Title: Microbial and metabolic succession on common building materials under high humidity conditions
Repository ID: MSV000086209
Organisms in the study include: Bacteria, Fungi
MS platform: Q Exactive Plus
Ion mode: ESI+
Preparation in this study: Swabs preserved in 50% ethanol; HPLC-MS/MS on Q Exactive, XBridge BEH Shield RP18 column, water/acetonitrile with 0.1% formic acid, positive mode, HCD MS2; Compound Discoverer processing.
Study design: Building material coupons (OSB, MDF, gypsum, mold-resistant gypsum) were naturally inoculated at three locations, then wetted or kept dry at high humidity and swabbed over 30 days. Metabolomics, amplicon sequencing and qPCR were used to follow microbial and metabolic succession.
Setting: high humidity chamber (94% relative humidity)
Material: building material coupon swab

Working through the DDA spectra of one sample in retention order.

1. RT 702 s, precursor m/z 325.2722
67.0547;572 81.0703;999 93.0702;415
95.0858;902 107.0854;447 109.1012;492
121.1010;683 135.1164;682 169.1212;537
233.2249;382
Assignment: Level 3: related to MG 18:3, with -CO (-27.9949 Da). 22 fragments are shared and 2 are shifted. That gives C20H36O3 ([M+H]+). The link is tentative.
Peak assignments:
135.1164 C10H15+
121.1010 C9H13+
109.1012 C8H13+
107.0854 C8H11+
95.0858 C7H11+
93.0702 C7H9+
81.0703 C6H9+
67.0547 C5H7+

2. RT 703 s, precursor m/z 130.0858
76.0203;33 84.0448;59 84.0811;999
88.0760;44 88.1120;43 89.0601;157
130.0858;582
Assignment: Likely formula C6H11NO2 ([M+H]+, ion C6H12NO2+).
Peak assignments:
130.0858 C6H12NO2+ precursor
89.0601 C4H9O2+
88.0760 C4H10NO+
84.0811 C5H10N+
84.0448 C4H6NO+
Chance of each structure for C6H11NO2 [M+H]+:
Pipecolic acid, O=C(O)C1CCCCN1 15%
cycloleucine, NC1(C(=O)O)CCCC1 7%
other 78%

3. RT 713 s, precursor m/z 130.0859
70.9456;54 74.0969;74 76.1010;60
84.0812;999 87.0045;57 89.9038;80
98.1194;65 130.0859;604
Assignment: Likely formula C6H11NO2 ([M+H]+, ion C6H12NO2+).
Peak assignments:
130.0859 C6H12NO2+ precursor
84.0812 C5H10N+
74.0969 C4H12N+
Chance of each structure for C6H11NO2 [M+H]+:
cycloleucine, NC1(C(=O)O)CCCC1 14%
Pipecolic acid, O=C(O)C1CCCCN1 4%
other 82%
